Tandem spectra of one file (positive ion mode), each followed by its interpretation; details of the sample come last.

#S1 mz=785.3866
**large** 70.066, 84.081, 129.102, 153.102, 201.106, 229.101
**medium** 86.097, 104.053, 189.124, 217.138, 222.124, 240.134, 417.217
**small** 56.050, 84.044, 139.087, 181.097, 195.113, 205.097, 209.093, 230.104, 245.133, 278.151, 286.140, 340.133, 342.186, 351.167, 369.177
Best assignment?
Likely formula C34H56N8O11S ([M+H]+, ion C34H57N8O11S+). Likely class: Polypeptides. RT = 2.6 min.
Assigned peaks: 369.177: C16H25N4O6+ | 342.186: C24H24NO+ | 278.151: C14H20N3O3+ | 240.134: C11H18N3O3+ | 222.124: C11H16N3O2+ | 217.138: C10H21N2OS+ | 189.124: C8H17N2O3+ | 153.102: C8H13N2O+ | 139.087: C7H11N2O+ | 129.102: C6H13N2O+ | 104.053: C4H10NS+ | 86.097: C5H12N+ | 84.081: C5H10N+ | 84.044: C4H6NO+ | 70.066: C4H8N+ | 56.050: C3H6N+

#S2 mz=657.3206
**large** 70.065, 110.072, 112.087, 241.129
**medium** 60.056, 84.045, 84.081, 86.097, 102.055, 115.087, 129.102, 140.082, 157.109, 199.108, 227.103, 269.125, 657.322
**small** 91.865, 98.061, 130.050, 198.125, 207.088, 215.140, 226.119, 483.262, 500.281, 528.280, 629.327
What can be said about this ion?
Formula only (level 4): ion C23H50FN4O16+; adduct uncertain. RT = 2.4 min.
Assigned peaks: 657.322: C23H50FN4O16+ (precursor) | 629.327: C22H50FN4O15+ (loss of CO) | 500.281: C20H42N3O11+ (loss of C3H8FNO5) | 227.103: C10H15N2O4+ | 226.119: C10H16N3O3+ | 215.140: C10H19N2O3+ | 199.108: C9H15N2O3+ | 157.109: C6H13N4O+ | 140.082: C6H10N3O+ | 130.050: C5H8NO3+ | 129.102: C6H13N2O+ | 115.087: C5H11N2O+ | 112.087: C5H10N3+ | 102.055: C4H8NO2+ | 98.061: C5H8NO+ | 86.097: C5H12N+ | 84.081: C5H10N+ | 84.045: C4H6NO+ | 70.065: C4H8N+

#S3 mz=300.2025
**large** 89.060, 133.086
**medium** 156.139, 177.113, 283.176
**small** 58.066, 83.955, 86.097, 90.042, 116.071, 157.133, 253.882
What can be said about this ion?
Composition C12H30NO7+; not identified further. RT = 1.7 min.
Assigned peaks: 283.176: C12H27O7+ (loss of NH3) | 156.139: C9H18NO+ (loss of C3H12O6) | 133.086: C6H13O3+ (loss of C6H17NO4) | 89.060: C4H9O2+

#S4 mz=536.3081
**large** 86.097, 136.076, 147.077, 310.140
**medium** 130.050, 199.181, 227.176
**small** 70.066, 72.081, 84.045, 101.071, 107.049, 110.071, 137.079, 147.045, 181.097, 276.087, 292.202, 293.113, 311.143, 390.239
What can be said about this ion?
Likely formula C26H41N5O7 ([M+H]+, ion C26H42N5O7+). Likely class: Polypeptides. RT = 2.6 min.
Assigned peaks: 390.239: C21H32N3O4+ (loss of C5H10N2O3) | 310.140: C14H20N3O5+ | 293.113: C14H17N2O5+ | 276.087: C14H14NO5+ | 227.176: C12H23N2O2+ | 199.181: C11H23N2O+ | 181.097: C9H13N2O2+ | 147.077: C5H11N2O3+ | 147.045: C9H7O2+ | 136.076: C8H10NO+ | 130.050: C5H8NO3+ | 110.071: C5H8N3+ | 101.071: C4H9N2O+ | 86.097: C5H12N+ | 84.045: C4H6NO+ | 70.066: C4H8N+

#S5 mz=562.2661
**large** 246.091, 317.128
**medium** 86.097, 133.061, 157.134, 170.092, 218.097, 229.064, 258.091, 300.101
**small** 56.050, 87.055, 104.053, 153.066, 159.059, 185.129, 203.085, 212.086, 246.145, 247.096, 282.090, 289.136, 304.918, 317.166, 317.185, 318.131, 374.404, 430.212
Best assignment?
Likely formula C22H39N7O8S ([M+H]+, ion C22H40N7O8S+). Likely class: Carboxylic acids and derivatives. RT = 1.9 min.
Structure candidates for C22H39N7O8S [M+H]+, most likely first: CSCCC(NC(=O)C(N)CC(N)=O)C(=O)NC(C)C(=O)NC(CC(C)C)C(=O)NC(CC(N)=O)C(=O)O (in silico) 13% | other 87%
Assigned peaks: 317.166: C9H25N4O8+ | 317.128: C12H21N4O4S+ | 258.091: C10H16N3O3S+ | 246.145: C10H20N3O4+ | 212.086: C9H14N3OS+ | 185.129: C9H17N2O2+ | 170.092: C7H12N3O2+ | 159.059: C6H11N2OS+ | 157.134: C8H17N2O+ | 153.066: C7H9N2O2+ | 133.061: C4H9N2O3+ | 104.053: C4H10NS+ | 87.055: C3H7N2O+ | 86.097: C5H12N+ | 56.050: C3H6N+

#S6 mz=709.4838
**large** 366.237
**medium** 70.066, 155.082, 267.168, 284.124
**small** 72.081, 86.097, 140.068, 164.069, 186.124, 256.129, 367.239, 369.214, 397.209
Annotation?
Likely formula C17H33N3O4 ([2M+Na]+, ion C34H66N6NaO8+). Another ion of the same compound would help confirm this. RT = 2.7 min.
Assigned peaks: 397.209: C18H29N4O6+ | 366.237: C17H33N3NaO4+ | 284.124: C12H18N3O5+ | 267.168: C12H24N2NaO3+ | 256.129: C11H18N3O4+ | 186.124: C8H16N3O2+ | 164.069: C7H11NNaO2+ | 155.082: C7H11N2O2+ | 140.068: C5H11NNaO2+ | 86.097: C5H12N+ | 72.081: C4H10N+ | 70.066: C4H8N+

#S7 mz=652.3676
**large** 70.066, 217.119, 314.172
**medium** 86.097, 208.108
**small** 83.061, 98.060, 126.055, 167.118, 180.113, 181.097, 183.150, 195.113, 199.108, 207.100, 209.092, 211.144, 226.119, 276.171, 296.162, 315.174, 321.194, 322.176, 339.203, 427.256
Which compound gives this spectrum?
Likely formula C30H49N7O9 ([M+H]+, ion C30H50N7O9+). RT = 2.3 min.
Assigned peaks: 339.203: C16H27N4O4+ | 322.176: C16H24N3O4+ | 314.172: C14H24N3O5+ | 276.171: C15H22N3O2+ | 226.119: C10H16N3O3+ | 217.119: C9H17N2O4+ | 211.144: C11H19N2O2+ | 209.092: C10H13N2O3+ | 208.108: C10H14N3O2+ | 199.108: C9H15N2O3+ | 195.113: C10H15N2O2+ | 183.150: C10H19N2O+ | 181.097: C9H13N2O2+ | 180.113: C9H14N3O+ | 126.055: C6H8NO2+ | 98.060: C5H8NO+ | 86.097: C5H12N+ | 83.061: C4H7N2+ | 70.066: C4H8N+

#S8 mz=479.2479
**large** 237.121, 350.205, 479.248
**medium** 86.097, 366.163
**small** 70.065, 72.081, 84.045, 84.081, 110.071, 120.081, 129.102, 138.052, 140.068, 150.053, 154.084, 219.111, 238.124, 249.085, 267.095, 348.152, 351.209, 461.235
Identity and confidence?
Likely formula C21H36N4O7 ([M+Na]+, ion C21H36N4NaO7+). RT = 2.6 min.
Assigned peaks: 479.248: C21H36N4NaO7+ (precursor) | 366.163: C15H25N3NaO6+ (loss of C6H11NO) | 350.205: C16H29N3NaO4+ (loss of C5H7NO3) | 267.095: C10H16N2NaO5+ | 249.085: C10H14N2NaO4+ | 237.121: C10H18N2NaO3+ | 154.084: C6H13NNaO2+ | 150.053: C6H9NNaO2+ | 140.068: C5H11NNaO2+ | 138.052: C5H9NNaO2+ | 129.102: C6H13N2O+ | 86.097: C5H12N+ | 84.081: C5H10N+ | 84.045: C4H6NO+ | 72.081: C4H10N+ | 70.065: C4H8N+

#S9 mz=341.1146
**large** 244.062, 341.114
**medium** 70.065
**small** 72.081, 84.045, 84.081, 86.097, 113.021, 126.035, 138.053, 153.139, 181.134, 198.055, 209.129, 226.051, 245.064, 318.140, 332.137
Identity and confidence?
Likely formula C13H22N2O5S ([M+Na]+, ion C13H22N2NaO5S+). Likely class: Carboxylic acids and derivatives. Another ion of the same compound would help confirm this. RT = 2.6 min.
Assigned peaks: 341.114: C13H22N2NaO5S+ (precursor) | 244.062: C8H15NNaO4S+ (loss of C5H7NO) | 226.051: C8H13NNaO3S+ (loss of C5H9NO2) | 209.129: C11H17N2O2+ (loss of C2H5NaO3S) | 198.055: C7H13NNaO2S+ (loss of C6H9NO3) | 181.134: C10H17N2O+ (loss of C3H5NaO4S) | 153.139: C9H17N2+ (loss of C4H5NaO5S) | 138.053: C5H9NNaO2+ | 86.097: C5H12N+ | 84.081: C5H10N+ | 84.045: C4H6NO+ | 72.081: C4H10N+ | 70.065: C4H8N+

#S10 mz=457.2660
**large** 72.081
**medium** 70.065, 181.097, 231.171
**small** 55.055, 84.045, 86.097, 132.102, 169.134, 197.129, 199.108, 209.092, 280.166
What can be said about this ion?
Likely formula C21H36N4O7 ([M+H]+, ion C21H37N4O7+). RT = 2.6 min.
Structure candidates for C21H36N4O7 [M+H]+, most likely first: CC(C)CC(NC(=O)C(NC(=O)C1CCCN1C(=O)C(N)CCC(=O)O)C(C)C)C(=O)O (in silico) 13% | CCC(C)C(NC(=O)C(NC(=O)C1CCCN1C(=O)C(N)CCC(=O)O)C(C)C)C(=O)O (in silico) 6% | other 81%
Assigned peaks: 280.166: C14H22N3O3+ (loss of C7H15NO4) | 231.171: C11H23N2O3+ | 209.092: C10H13N2O3+ | 199.108: C9H15N2O3+ | 181.097: C9H13N2O2+ | 169.134: C9H17N2O+ | 132.102: C6H14NO2+ | 86.097: C5H12N+ | 72.081: C4H10N+ | 70.065: C4H8N+ | 55.055: C4H7+

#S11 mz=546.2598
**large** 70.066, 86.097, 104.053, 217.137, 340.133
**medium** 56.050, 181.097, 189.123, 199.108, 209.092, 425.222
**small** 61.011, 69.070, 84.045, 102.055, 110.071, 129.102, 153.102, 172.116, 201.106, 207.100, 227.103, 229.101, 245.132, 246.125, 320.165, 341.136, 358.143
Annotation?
Likely formula C23H39N5O8S ([M+H]+, ion C23H40N5O8S+). Likely class: Polypeptides. RT = 2.5 min.
Structure candidates for C23H39N5O8S [M+H]+, most likely first: CSCCC(NC(=O)C1CCCN1C(=O)C(N)CCC(=O)O)C(=O)NC(CC(C)C)C(=O)NCC(=O)O (in silico) 12% | CCC(C)C(NC(=O)C(CCSC)NC(=O)C1CCCN1C(=O)C(N)CCC(=O)O)C(=O)NCC(=O)O (in silico) 4% | other 84%
Assigned peaks: 358.143: C15H24N3O5S+ (loss of C8H16N2O3) | 340.133: C15H22N3O4S+ | 227.103: C10H15N2O4+ | 217.137: C10H21N2OS+ | 209.092: C10H13N2O3+ | 201.106: C9H17N2OS+ | 199.108: C9H15N2O3+ | 189.123: C8H17N2O3+ | 181.097: C9H13N2O2+ | 172.116: C9H18NS+ | 153.102: C8H13N2O+ | 110.071: C5H8N3+ | 104.053: C4H10NS+ | 102.055: C4H8NO2+ | 86.097: C5H12N+ | 84.045: C4H6NO+ | 70.066: C4H8N+ | 69.070: C5H9+ | 56.050: C3H6N+

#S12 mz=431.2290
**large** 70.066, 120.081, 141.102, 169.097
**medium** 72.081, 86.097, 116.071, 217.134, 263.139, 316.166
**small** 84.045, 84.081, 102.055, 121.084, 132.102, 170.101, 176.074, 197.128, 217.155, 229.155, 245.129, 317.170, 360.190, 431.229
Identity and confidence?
Likely formula C22H30N4O5 ([M+H]+, ion C22H31N4O5+). Likely class: Polypeptides. RT = 2.7 min.
Structure candidates for C22H30N4O5 [M+H]+, most likely first: CC(N)C(=O)N1CCCC1C(=O)NC(Cc1ccccc1)C(=O)N1CCCC1C(=O)O (in silico) 22% | other 78%
Assigned peaks: 431.229: C22H31N4O5+ (precursor) | 316.166: C17H22N3O3+ (loss of C5H9NO2) | 263.139: C14H19N2O3+ (loss of C8H12N2O2) | 245.129: C14H17N2O2+ (loss of C8H14N2O3) | 217.155: C10H21N2O3+ | 217.134: C13H17N2O+ | 197.128: C10H17N2O2+ | 169.097: C8H13N2O2+ | 141.102: C7H13N2O+ | 132.102: C6H14NO2+ | 120.081: C8H10N+ | 116.071: C5H10NO2+ | 102.055: C4H8NO2+ | 86.097: C5H12N+ | 84.045: C4H6NO+ | 72.081: C4H10N+ | 70.066: C4H8N+

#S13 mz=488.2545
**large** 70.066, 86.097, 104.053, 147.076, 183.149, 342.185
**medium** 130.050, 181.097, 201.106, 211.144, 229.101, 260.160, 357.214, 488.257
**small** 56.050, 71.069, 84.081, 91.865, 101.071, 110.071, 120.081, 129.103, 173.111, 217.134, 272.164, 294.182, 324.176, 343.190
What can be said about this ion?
Likely formula C21H37N5O6S ([M+H]+, ion C21H38N5O6S+). Likely class: Polypeptides. RT = 2.0 min.
Structure candidates for C21H37N5O6S [M+H]+, most likely first: CCC(C)C(NC(=O)C1CCCN1C(=O)C(N)CCSC)C(=O)NC(CCC(N)=O)C(=O)O (in silico) 9% | CSCCC(N)C(=O)N1CCCC1C(=O)NC(CC(C)C)C(=O)NC(CCC(N)=O)C(=O)O (in silico) 3% | other 88%
Assigned peaks: 488.257: C21H38N5O6S+ (precursor) | 357.214: C16H29N4O5+ (loss of C5H9NOS) | 342.185: C16H28N3O3S+ (loss of C5H10N2O3) | 294.182: C15H24N3O3+ (loss of C6H14N2O3S) | 260.160: C11H22N3O4+ | 211.144: C11H19N2O2+ | 201.106: C9H17N2OS+ | 183.149: C10H19N2O+ | 181.097: C9H13N2O2+ | 147.076: C5H11N2O3+ | 130.050: C5H8NO3+ | 120.081: C8H10N+ | 104.053: C4H10NS+ | 101.071: C4H9N2O+ | 86.097: C5H12N+ | 84.081: C5H10N+ | 70.066: C4H8N+ | 56.050: C3H6N+

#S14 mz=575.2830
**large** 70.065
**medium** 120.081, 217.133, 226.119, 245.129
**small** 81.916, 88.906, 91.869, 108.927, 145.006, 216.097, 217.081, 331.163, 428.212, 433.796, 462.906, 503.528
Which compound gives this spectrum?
Likely formula C27H38N6O8 ([M+H]+, ion C27H39N6O8+). RT = 1.6 min.
Structure candidates for C27H38N6O8 [M+H]+, most likely first: NC(=O)CCC(NC(=O)C1CCCN1C(=O)C1CCCN1C(=O)C(N)Cc1ccccc1)C(=O)NC(CO)C(=O)O 53% | other 47%
Assigned peaks: 245.129: C14H17N2O2+ | 226.119: C10H16N3O3+ | 217.133: C13H17N2O+ | 120.081: C8H10N+ | 70.065: C4H8N+

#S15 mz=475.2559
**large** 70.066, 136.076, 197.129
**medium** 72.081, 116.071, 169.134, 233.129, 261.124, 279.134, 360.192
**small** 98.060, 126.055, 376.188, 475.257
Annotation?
Likely formula C24H34N4O6 ([M+H]+, ion C24H35N4O6+). RT = 2.5 min.
Structure candidates for C24H34N4O6 [M+H]+, most likely first: CC(C)C(N)C(=O)N1CCCC1C(=O)NC(Cc1ccc(O)cc1)C(=O)N1CCCC1C(=O)O (in silico) 22% | other 78%
Assigned peaks: 475.257: C24H35N4O6+ (precursor) | 376.188: C19H26N3O5+ (loss of C5H9NO) | 360.192: C19H26N3O4+ (loss of C5H9NO2) | 279.134: C14H19N2O4+ (loss of C10H16N2O2) | 261.124: C14H17N2O3+ | 233.129: C13H17N2O2+ | 197.129: C10H17N2O2+ | 169.134: C9H17N2O+ | 136.076: C8H10NO+ | 126.055: C6H8NO2+ | 116.071: C5H10NO2+ | 98.060: C5H8NO+ | 72.081: C4H10N+ | 70.066: C4H8N+

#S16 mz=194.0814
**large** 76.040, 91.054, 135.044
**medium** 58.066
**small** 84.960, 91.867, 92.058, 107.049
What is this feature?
C10H11NO3, seen as [M+H]+; assigned to Phenylacetylglycine, O=C(O)CNC(=O)Cc1ccccc1. Likely class: Carboxylic acids and derivatives. RT = 2.1 min.
Structure candidates for C10H11NO3 [M+H]+, most likely first: Phenylacetylglycine, O=C(O)CNC(=O)Cc1ccccc1 91% | other 9%
Assigned peaks: 135.044: C8H7O2+ (loss of C2H5NO) | 107.049: C7H7O+ (loss of C3H5NO2) | 91.054: C7H7+ benzyl/tropylium | 76.040: C2H6NO2+ (loss of C8H6O) | 58.066: C3H8N+ (loss of C7H4O3)

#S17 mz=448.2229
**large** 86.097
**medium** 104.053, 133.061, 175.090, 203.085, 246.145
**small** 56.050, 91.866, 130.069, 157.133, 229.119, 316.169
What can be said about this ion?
Likely formula C18H33N5O6S ([M+H]+, ion C18H34N5O6S+). RT = 1.5 min.
Assigned peaks: 316.169: C14H26N3O3S+ (loss of C4H8N2O3) | 246.145: C10H20N3O4+ | 229.119: C10H17N2O4+ | 175.090: C7H15N2OS+ | 157.133: C8H17N2O+ | 133.061: C4H9N2O3+ | 130.069: C6H12NS+ | 104.053: C4H10NS+ | 86.097: C5H12N+

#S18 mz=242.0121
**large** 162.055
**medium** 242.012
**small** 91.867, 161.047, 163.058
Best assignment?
Likely formula C9H7NO5S ([M+H]+, ion C9H8NO5S+). RT = 1.9 min.
Structure candidates for C9H7NO5S [M+H]+, most likely first: (8-hydroxyquinolin-5-yl) hydrogen sulfate, O=S(=O)(O)Oc1ccc(O)c2ncccc12 18% | other 82%
Assigned peaks: 242.012: C9H8NO5S+ (precursor) | 162.055: C9H8NO2+ (loss of SO3) | 161.047: C9H7NO2+•

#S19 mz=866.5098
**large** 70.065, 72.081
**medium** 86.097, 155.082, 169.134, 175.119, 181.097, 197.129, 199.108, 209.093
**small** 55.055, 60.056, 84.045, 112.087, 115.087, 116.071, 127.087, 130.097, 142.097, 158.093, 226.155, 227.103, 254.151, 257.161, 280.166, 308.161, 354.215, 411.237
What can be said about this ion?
Composition C39H68N11O11+; not identified further. Likely class: Polypeptides. RT = 2.6 min.
Assigned peaks: 280.166: C14H22N3O3+ | 226.155: C11H20N3O2+ | 209.093: C10H13N2O3+ | 199.108: C9H15N2O3+ | 197.129: C10H17N2O2+ | 181.097: C9H13N2O2+ | 175.119: C6H15N4O2+ | 169.134: C9H17N2O+ | 158.093: C6H12N3O2+ | 155.082: C7H11N2O2+ | 127.087: C6H11N2O+ | 116.071: C5H10NO2+ | 115.087: C5H11N2O+ | 112.087: C5H10N3+ | 86.097: C5H12N+ | 72.081: C4H10N+ | 70.065: C4H8N+ | 55.055: C4H7+

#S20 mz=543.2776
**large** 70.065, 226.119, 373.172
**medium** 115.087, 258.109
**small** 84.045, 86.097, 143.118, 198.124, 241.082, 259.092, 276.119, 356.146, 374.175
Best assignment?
Likely formula C23H38N6O9 ([M+H]+, ion C23H39N6O9+). RT = 1.8 min.
Structure candidates for C23H38N6O9 [M+H]+, most likely first: CCC(C)C(NC(=O)CN)C(=O)N1CCCC1C(=O)NC(CCC(N)=O)C(=O)NC(CCC(=O)O)C(=O)O (in silico) 10% | CC(C)CC(NC(=O)CN)C(=O)N1CCCC1C(=O)NC(CCC(N)=O)C(=O)NC(CCC(=O)O)C(=O)O (in silico) 7% | other 83%
Assigned peaks: 373.172: C15H25N4O7+ (loss of C8H14N2O2) | 356.146: C15H22N3O7+ (loss of C8H17N3O2) | 276.119: C10H18N3O6+ | 259.092: C10H15N2O6+ | 258.109: C10H16N3O5+ | 241.082: C10H13N2O5+ | 226.119: C10H16N3O3+ | 198.124: C9H16N3O2+ | 143.118: C7H15N2O+ | 115.087: C5H11N2O+ | 86.097: C5H12N+ | 70.065: C4H8N+

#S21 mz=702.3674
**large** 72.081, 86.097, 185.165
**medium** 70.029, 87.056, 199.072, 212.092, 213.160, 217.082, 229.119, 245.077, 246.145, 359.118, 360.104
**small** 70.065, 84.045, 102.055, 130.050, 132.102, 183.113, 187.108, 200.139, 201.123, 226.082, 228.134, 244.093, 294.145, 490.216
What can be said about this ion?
Likely formula C30H51N7O12 ([M+H]+, ion C30H52N7O12+). Likely class: Carboxylic acids and derivatives. RT = 2.7 min.
Assigned peaks: 360.104: C13H18N3O9+ | 294.145: C14H20N3O4+ | 246.145: C10H20N3O4+ | 245.077: C9H13N2O6+ | 244.093: C9H14N3O5+ | 229.119: C10H17N2O4+ | 228.134: C10H18N3O3+ | 226.082: C9H12N3O4+ | 217.082: C8H13N2O5+ | 213.160: C11H21N2O2+ | 212.092: C10H14NO4+ | 201.123: C9H17N2O3+ | 200.139: C9H18N3O2+ | 187.108: C8H15N2O3+ | 185.165: C10H21N2O+ | 183.113: C9H15N2O2+ | 132.102: C6H14NO2+ | 130.050: C5H8NO3+ | 102.055: C4H8NO2+ | 87.056: C3H7N2O+ | 86.097: C5H12N+ | 84.045: C4H6NO+ | 72.081: C4H10N+ | 70.065: C4H8N+ | 70.029: C3H4NO+

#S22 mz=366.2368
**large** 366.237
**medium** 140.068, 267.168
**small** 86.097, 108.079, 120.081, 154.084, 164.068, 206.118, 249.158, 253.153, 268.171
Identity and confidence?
Likely formula C17H33N3O4 ([M+Na]+, ion C17H33N3NaO4+). RT = 2.7 min.
Assigned peaks: 366.237: C17H33N3NaO4+ (precursor) | 267.168: C12H24N2NaO3+ (loss of C5H9NO) | 164.068: C7H11NNaO2+ | 154.084: C6H13NNaO2+ | 140.068: C5H11NNaO2+ | 120.081: C8H10N+ | 108.079: C5H11NNa+ | 86.097: C5H12N+

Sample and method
Species: Pseudomonas psychrophila
Acquired on: Q Exactive
Preparation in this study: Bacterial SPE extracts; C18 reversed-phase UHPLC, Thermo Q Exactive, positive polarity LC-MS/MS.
Method: C18 RP, positive, Q Exactive
Title: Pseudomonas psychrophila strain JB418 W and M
